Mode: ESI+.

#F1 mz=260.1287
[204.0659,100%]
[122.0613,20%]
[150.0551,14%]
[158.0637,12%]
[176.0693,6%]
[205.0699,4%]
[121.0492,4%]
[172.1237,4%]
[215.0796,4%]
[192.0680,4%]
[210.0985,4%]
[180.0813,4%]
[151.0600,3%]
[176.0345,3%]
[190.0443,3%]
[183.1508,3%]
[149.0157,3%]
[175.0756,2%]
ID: Fragment formulas: 204.0659 C11H10NO3+, 176.0693 C10H10NO2+, 150.0551 C8H8NO2+, 122.0613 C7H8NO+. Ion C15H18NO3+, likely [M+H]+ of C15H17NO3; structure open. Class: Quinolines and derivatives. Observed at 2.5 min.

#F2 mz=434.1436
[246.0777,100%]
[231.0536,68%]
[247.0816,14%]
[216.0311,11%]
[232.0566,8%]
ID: Main product ions: 246.0777 C13H12NO4+, 216.0311 C11H6NO4+. Ion C21H24NO9+, likely [M+H]+ of C21H23NO9; structure open. Class: Organooxygen compounds. Observed at 2.6 min.
Candidates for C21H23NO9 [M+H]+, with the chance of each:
  5% COc1c2ccoc2nc2c(OC)c(OC3OC(C)C(OC(C)=O)C(O)C3O)ccc12 (in silico)
  5% COc1c2ccoc2nc2c(OC)c(OC3OC(C)C(O)C(OC(C)=O)C3O)ccc12 (in silico)
  90% other

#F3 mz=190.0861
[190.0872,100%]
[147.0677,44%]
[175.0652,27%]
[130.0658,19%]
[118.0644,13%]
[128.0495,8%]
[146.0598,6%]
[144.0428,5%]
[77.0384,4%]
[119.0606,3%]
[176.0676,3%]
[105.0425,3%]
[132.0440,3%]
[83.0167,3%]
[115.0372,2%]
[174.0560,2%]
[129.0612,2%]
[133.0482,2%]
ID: Main product ions: 146.0598 C9H8NO+, 144.0428 C9H6NO+, 130.0658 C9H8N+, 128.0495 C9H6N+, 118.0644 C8H8N+, 77.0384 C6H5+. Ion C11H12NO2+, likely [M+H]+ of C11H11NO2; structure open. Observed at 2.7 min.
Candidates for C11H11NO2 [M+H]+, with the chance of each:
  36% (3-indolyl) propionic acid, CC(C(=O)O)c1c[nH]c2ccccc12
  5% 4-methoxy-1-methylquinolin-2-one, COc1cc(=O)n(C)c2ccccc12
  59% other

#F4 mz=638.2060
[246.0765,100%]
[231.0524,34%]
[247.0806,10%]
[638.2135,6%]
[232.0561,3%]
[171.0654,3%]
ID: Composition C29H36NO15+; not identified further. Class: Organooxygen compounds. Observed at 2.7 min.

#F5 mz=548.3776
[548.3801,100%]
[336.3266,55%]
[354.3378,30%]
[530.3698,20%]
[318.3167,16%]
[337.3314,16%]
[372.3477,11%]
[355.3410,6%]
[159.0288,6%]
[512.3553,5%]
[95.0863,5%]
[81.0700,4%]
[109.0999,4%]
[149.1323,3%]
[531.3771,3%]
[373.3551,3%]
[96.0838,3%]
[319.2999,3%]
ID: Fragment formulas: 530.3698 C28H52NO8+, 354.3378 C22H44NO2+, 336.3266 C22H42NO+. Ion C28H54NO9+, likely [M+H]+ of C28H53NO9; structure open. Class: Carboxylic acids and derivatives. Observed at 2.9 min.
Candidates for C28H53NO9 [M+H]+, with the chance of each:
  11% CCCCC(C)C(OC(=O)CC(CC(=O)O)C(=O)O)C(O)CC(C)CCCCCCC(O)CC(O)C(C)N (in silico)
  7% CCCCC(C)C(O)C(CC(C)CCCCCCC(O)CC(O)C(C)N)OC(=O)CC(CC(=O)O)C(=O)O (in silico)
  82% other

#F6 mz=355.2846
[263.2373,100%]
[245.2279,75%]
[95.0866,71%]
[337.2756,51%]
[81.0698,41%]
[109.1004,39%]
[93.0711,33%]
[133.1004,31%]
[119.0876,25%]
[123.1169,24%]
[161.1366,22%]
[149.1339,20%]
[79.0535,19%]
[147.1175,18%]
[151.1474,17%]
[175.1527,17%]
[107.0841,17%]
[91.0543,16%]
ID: Fragment formulas: 263.2373 C18H31O+, 245.2279 C18H29+. Ion C21H39O4+, likely [M+H]+ of C21H38O4; structure open. Class: Fatty Acyls. Observed at 4.4 min.

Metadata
Mass spectrometer: Maxis II HD Bruker q-TOF
Study design: A spectral library of natural product standards from the NIH NGC collection, analysed by untargeted LC-MS/MS in positive ionization mode. Each run is a pooled well of pure compounds from a 96-well plate, so there are no experimental groups to compare.
Sample metadata: run type: standard; material: (5E)-2-heptyl-3,4,7-trihydroxy-2,3,4,7,8,9-hexahydrooxecin-10-one
Project: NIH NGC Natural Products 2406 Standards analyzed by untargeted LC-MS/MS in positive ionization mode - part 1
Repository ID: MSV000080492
